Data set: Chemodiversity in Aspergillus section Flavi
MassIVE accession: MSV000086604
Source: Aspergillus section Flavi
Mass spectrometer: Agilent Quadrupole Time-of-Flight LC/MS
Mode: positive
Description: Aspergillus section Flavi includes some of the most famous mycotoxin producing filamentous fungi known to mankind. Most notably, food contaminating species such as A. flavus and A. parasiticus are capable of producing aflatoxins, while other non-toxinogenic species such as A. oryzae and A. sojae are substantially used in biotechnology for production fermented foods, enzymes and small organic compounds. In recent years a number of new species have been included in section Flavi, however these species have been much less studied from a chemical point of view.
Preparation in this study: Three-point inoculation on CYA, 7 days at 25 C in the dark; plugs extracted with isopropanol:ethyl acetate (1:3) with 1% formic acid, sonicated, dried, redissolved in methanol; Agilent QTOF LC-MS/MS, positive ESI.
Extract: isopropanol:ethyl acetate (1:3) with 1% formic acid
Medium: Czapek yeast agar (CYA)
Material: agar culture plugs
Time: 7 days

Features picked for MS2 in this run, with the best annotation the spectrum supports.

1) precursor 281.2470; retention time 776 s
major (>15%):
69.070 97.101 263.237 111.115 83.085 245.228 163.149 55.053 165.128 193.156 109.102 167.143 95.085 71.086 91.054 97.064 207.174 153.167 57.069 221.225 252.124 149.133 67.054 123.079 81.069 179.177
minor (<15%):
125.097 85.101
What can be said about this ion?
Composition C18H33O2+; not identified further. Likely class: Fatty Acyls.
Peak assignments: 55.053: C4H7+ | 57.069: C4H9+ | 67.054: C5H7+ | 69.070: C5H9+ | 71.086: C5H11+ | 81.069: C6H9+ | 83.085: C6H11+ | 85.101: C6H13+ | 91.054: C7H7+ | 95.085: C7H11+ | 97.064: C6H9O+ | 97.101: C7H13+ | 109.102: C8H13+ | 125.097: C8H13O+ | 167.143: C11H19O+ | 207.174: C14H23O+ (loss of C4H10O) | 221.225: C16H29+ (loss of C2H4O2) | 263.237: C18H31O+ (loss of H2O)

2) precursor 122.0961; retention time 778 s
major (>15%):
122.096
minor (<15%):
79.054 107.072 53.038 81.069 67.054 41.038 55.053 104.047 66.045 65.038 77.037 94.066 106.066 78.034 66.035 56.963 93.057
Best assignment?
Composition C8H12N+; not identified further. Likely class: Pyridines and derivatives.
Peak assignments: 41.038: C3H5+ (loss of C5H7N) | 53.038: C4H5+ (loss of C4H7N) | 55.053: C4H7+ (loss of C4H5N) | 65.038: C5H5+ (loss of C3H7N) | 67.054: C5H7+ (loss of C3H5N) | 77.037: C6H5+ (loss of C2H7N) | 78.034: C5H4N+ (loss of C3H8) | 79.054: C6H7+ (loss of C2H5N) | 81.069: C6H9+ (loss of C2H3N) | 94.066: C6H8N+ (loss of C2H4) | 107.072: C7H9N+• | 122.096: C8H12N+ precursor

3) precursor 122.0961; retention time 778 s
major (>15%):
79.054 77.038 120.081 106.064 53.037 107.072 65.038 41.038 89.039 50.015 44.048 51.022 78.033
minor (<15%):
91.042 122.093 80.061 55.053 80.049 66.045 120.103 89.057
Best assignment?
C8H12N+; most likely C8H11N as [M+H]+. No structure assigned. Likely class: Pyridines and derivatives.
Peak assignments: 41.038: C3H5+ (loss of C5H7N) | 50.015: C4H2+• | 51.022: C4H3+ (loss of C4H9N) | 65.038: C5H5+ (loss of C3H7N) | 77.038: C6H5+ (loss of C2H7N) | 78.033: C5H4N+ (loss of C3H8) | 79.054: C6H7+ (loss of C2H5N) | 80.049: C5H6N+ (loss of C3H6) | 106.064: C7H8N+ (loss of CH4) | 107.072: C7H9N+•
Candidates for C8H11N [M+H]+, with the chance of each: 2,4,6-Trimethylpyridine, Cc1cc(C)nc(C)c1: 0.28 | 2,3,6-trimethylpyridine, Cc1ccc(C)c(C)n1: 0.06 | 2,3,5-Trimethylpyridine, Cc1cnc(C)c(C)c1: 0.04 | other: 0.62

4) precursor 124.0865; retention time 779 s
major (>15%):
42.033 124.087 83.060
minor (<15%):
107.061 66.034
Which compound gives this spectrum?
Composition C6H10N3+; not identified further.
Peak assignments: 42.033: C2H4N+ (loss of C4H6N2) | 66.034: C4H4N+ (loss of C2H6N2) | 83.060: C4H7N2+ (loss of C2H3N) | 107.061: C6H7N2+ (loss of NH3) | 124.087: C6H10N3+ precursor

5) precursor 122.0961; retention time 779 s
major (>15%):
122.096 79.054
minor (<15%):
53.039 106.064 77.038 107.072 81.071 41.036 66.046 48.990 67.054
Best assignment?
C8H12N+; most likely C8H11N as [M+H]+. No structure assigned. Likely class: Pyridines and derivatives.
Peak assignments: 53.039: C4H5+ (loss of C4H7N) | 67.054: C5H7+ (loss of C3H5N) | 77.038: C6H5+ (loss of C2H7N) | 79.054: C6H7+ (loss of C2H5N) | 81.071: C6H9+ (loss of C2H3N) | 106.064: C7H8N+ (loss of CH4) | 122.096: C8H12N+ precursor
Candidates for C8H11N [M+H]+, with the chance of each: 2,4,6-Trimethylpyridine, Cc1cc(C)nc(C)c1: 0.48 | 2,3,6-trimethylpyridine, Cc1ccc(C)c(C)n1: 0.06 | other: 0.46

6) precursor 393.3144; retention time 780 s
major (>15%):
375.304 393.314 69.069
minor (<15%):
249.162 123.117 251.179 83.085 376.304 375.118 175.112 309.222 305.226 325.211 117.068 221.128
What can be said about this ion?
Composition C28H41O+; not identified further.
Peak assignments: 69.069: C5H9+ | 83.085: C6H11+ | 123.117: C9H15+ | 175.112: C12H15O+ | 249.162: C19H21+ | 251.179: C19H23+ | 305.226: C23H29+ (loss of C5H12O) | 375.304: C28H39+ (loss of H2O) | 393.314: C28H41O+ precursor

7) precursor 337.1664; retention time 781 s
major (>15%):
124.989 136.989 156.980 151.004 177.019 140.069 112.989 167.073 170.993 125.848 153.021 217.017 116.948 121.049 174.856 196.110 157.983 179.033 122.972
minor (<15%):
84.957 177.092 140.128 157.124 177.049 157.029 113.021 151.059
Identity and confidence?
Unknown.

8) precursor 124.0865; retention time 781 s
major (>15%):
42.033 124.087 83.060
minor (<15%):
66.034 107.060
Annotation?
Composition C6H10N3+; not identified further.
Peak assignments: 42.033: C2H4N+ (loss of C4H6N2) | 66.034: C4H4N+ (loss of C2H6N2) | 83.060: C4H7N2+ (loss of C2H3N) | 107.060: C6H7N2+ (loss of NH3) | 124.087: C6H10N3+ precursor

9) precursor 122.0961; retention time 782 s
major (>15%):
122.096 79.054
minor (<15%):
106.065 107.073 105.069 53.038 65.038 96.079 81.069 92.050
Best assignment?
C8H12N+; most likely C8H11N as [M+H]+. No structure assigned. Likely class: Pyridines and derivatives.
Peak assignments: 53.038: C4H5+ (loss of C4H7N) | 65.038: C5H5+ (loss of C3H7N) | 79.054: C6H7+ (loss of C2H5N) | 81.069: C6H9+ (loss of C2H3N) | 105.069: C8H9+ (loss of NH3) | 106.065: C7H8N+ (loss of CH4) | 107.073: C7H9N+• | 122.096: C8H12N+ precursor
Candidates for C8H11N [M+H]+, with the chance of each: 2,4,6-Trimethylpyridine, Cc1cc(C)nc(C)c1: 0.48 | 2,3,6-trimethylpyridine, Cc1ccc(C)c(C)n1: 0.06 | other: 0.46

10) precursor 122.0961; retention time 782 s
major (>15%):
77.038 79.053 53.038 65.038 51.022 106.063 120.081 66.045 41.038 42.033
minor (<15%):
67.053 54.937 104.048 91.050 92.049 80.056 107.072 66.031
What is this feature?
C8H12N+; most likely C8H11N as [M+H]+. No structure assigned. Likely class: Pyridines and derivatives.
Peak assignments: 41.038: C3H5+ (loss of C5H7N) | 42.033: C2H4N+ (loss of C6H8) | 51.022: C4H3+ (loss of C4H9N) | 53.038: C4H5+ (loss of C4H7N) | 65.038: C5H5+ (loss of C3H7N) | 67.053: C5H7+ (loss of C3H5N) | 77.038: C6H5+ (loss of C2H7N) | 79.053: C6H7+ (loss of C2H5N) | 92.049: C6H6N+ (loss of C2H6)
Candidates for C8H11N [M+H]+, with the chance of each: 2,4,6-Trimethylpyridine, Cc1cc(C)nc(C)c1: 0.28 | 2,3,6-trimethylpyridine, Cc1ccc(C)c(C)n1: 0.06 | 2,3,5-Trimethylpyridine, Cc1cnc(C)c(C)c1: 0.04 | other: 0.62

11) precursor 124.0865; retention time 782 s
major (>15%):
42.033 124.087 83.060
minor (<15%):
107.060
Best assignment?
Composition C6H10N3+; not identified further.
Peak assignments: 42.033: C2H4N+ (loss of C4H6N2) | 83.060: C4H7N2+ (loss of C2H3N) | 107.060: C6H7N2+ (loss of NH3) | 124.087: C6H10N3+ precursor

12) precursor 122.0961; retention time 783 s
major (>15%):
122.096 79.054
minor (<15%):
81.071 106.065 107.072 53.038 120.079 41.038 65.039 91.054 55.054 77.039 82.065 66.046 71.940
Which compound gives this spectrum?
Composition C8H12N+; not identified further. Likely class: Pyridines and derivatives.
Peak assignments: 41.038: C3H5+ (loss of C5H7N) | 53.038: C4H5+ (loss of C4H7N) | 55.054: C4H7+ (loss of C4H5N) | 65.039: C5H5+ (loss of C3H7N) | 79.054: C6H7+ (loss of C2H5N) | 81.071: C6H9+ (loss of C2H3N) | 82.065: C5H8N+ (loss of C3H4) | 91.054: C7H7+ (loss of CH5N) | 106.065: C7H8N+ (loss of CH4) | 107.072: C7H9N+• | 122.096: C8H12N+ precursor

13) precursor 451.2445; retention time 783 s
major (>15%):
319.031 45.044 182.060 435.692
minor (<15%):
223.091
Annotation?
No confident match or formula.

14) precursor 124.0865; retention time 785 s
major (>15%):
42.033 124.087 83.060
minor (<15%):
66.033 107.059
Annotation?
Composition C6H10N3+; not identified further.
Peak assignments: 42.033: C2H4N+ (loss of C4H6N2) | 66.033: C4H4N+ (loss of C2H6N2) | 83.060: C4H7N2+ (loss of C2H3N) | 124.087: C6H10N3+ precursor

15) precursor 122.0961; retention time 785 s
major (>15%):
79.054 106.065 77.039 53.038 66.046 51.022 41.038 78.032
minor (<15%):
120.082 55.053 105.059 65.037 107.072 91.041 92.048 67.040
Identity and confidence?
C8H12N+; most likely C8H11N as [M+H]+. No structure assigned. Likely class: Pyridines and derivatives.
Peak assignments: 41.038: C3H5+ (loss of C5H7N) | 51.022: C4H3+ (loss of C4H9N) | 53.038: C4H5+ (loss of C4H7N) | 55.053: C4H7+ (loss of C4H5N) | 77.039: C6H5+ (loss of C2H7N) | 79.054: C6H7+ (loss of C2H5N) | 92.048: C6H6N+ (loss of C2H6) | 106.065: C7H8N+ (loss of CH4)
Candidates for C8H11N [M+H]+, with the chance of each: 2,4,6-Trimethylpyridine, Cc1cc(C)nc(C)c1: 0.28 | 2,3,6-trimethylpyridine, Cc1ccc(C)c(C)n1: 0.06 | 2,3,5-Trimethylpyridine, Cc1cnc(C)c(C)c1: 0.04 | other: 0.62

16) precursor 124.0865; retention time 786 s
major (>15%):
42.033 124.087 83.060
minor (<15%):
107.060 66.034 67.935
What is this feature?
Composition C6H10N3+; not identified further.
Peak assignments: 42.033: C2H4N+ (loss of C4H6N2) | 66.034: C4H4N+ (loss of C2H6N2) | 83.060: C4H7N2+ (loss of C2H3N) | 107.060: C6H7N2+ (loss of NH3) | 124.087: C6H10N3+ precursor

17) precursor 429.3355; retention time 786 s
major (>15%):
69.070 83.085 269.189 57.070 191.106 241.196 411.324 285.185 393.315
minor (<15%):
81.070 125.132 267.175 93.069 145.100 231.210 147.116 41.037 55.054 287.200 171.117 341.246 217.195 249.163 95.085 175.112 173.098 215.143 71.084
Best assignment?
Composition C28H45O3+; not identified further. Likely class: Steroids and steroid derivatives.
Peak assignments: 41.037: C3H5+ | 55.054: C4H7+ | 57.070: C4H9+ | 69.070: C5H9+ | 81.070: C6H9+ | 83.085: C6H11+ | 93.069: C7H9+ | 95.085: C7H11+ | 125.132: C9H17+ | 145.100: C11H13+ | 147.116: C11H15+ | 171.117: C13H15+ | 175.112: C12H15O+ | 191.106: C12H15O2+ | 215.143: C15H19O+ | 217.195: C16H25+ | 231.210: C17H27+ | 241.196: C18H25+ | 269.189: C19H25O+ | 285.185: C19H25O2+ | 287.200: C19H27O2+ | 341.246: C23H33O2+ (loss of C5H12O) | 393.315: C28H41O+ (loss of 2 H2O) | 411.324: C28H43O2+ (loss of H2O)

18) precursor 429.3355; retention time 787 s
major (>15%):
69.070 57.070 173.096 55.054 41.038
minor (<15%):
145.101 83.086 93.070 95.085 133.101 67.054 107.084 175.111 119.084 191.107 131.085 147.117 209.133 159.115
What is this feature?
Formula C28H44O3, ion [M+H]+. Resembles Ergosterol peroxide (CC(C)C(C)C=CC(C)C1CCC2C1(C)CCC1C23C=CC2(CC(O)CCC12C)OO3) but not peak for peak; possibly an isomer. Compound class: Steroids and steroid derivatives.
Peak assignments: 55.054: C4H7+ | 57.070: C4H9+ | 67.054: C5H7+ | 69.070: C5H9+ | 83.086: C6H11+ | 93.070: C7H9+ | 95.085: C7H11+ | 131.085: C10H11+ | 133.101: C10H13+ | 145.101: C11H13+ | 147.117: C11H15+ | 159.115: C12H15+ | 173.096: C12H13O+ | 175.111: C12H15O+ | 191.107: C12H15O2+

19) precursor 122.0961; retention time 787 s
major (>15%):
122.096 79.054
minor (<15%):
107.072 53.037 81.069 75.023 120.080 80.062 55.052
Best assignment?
C8H12N+; most likely C8H11N as [M+H]+. No structure assigned. Likely class: Pyridines and derivatives.
Peak assignments: 79.054: C6H7+ (loss of C2H5N) | 81.069: C6H9+ (loss of C2H3N) | 107.072: C7H9N+• | 122.096: C8H12N+ precursor
Candidates for C8H11N [M+H]+, with the chance of each: 2,4,6-Trimethylpyridine, Cc1cc(C)nc(C)c1: 0.48 | 2,3,6-trimethylpyridine, Cc1ccc(C)c(C)n1: 0.06 | other: 0.46

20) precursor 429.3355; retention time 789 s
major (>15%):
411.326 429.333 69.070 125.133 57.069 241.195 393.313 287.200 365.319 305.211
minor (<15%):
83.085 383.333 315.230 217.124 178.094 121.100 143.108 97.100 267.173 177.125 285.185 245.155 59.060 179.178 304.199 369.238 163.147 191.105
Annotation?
Composition C28H45O3+; not identified further.
Peak assignments: 57.069: C4H9+ | 69.070: C5H9+ | 83.085: C6H11+ | 97.100: C7H13+ | 121.100: C9H13+ | 125.133: C9H17+ | 163.147: C12H19+ | 241.195: C18H25+ | 285.185: C19H25O2+ | 287.200: C19H27O2+ | 305.211: C19H29O3+ | 315.230: C21H31O2+ | 365.319: C27H41+ (loss of CH2O2 + H2O) | 393.313: C28H41O+ (loss of 2 H2O) | 411.326: C28H43O2+ (loss of H2O) | 429.333: C28H45O3+ precursor

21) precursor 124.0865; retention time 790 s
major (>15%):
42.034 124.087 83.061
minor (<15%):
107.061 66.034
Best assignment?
Composition C6H10N3+; not identified further.
Peak assignments: 42.034: C2H4N+ (loss of C4H6N2) | 66.034: C4H4N+ (loss of C2H6N2) | 83.061: C4H7N2+ (loss of C2H3N) | 107.061: C6H7N2+ (loss of NH3) | 124.087: C6H10N3+ precursor

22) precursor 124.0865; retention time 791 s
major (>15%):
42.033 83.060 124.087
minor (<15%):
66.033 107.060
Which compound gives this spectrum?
Composition C6H10N3+; not identified further.
Peak assignments: 42.033: C2H4N+ (loss of C4H6N2) | 66.033: C4H4N+ (loss of C2H6N2) | 83.060: C4H7N2+ (loss of C2H3N) | 107.060: C6H7N2+ (loss of NH3) | 124.087: C6H10N3+ precursor
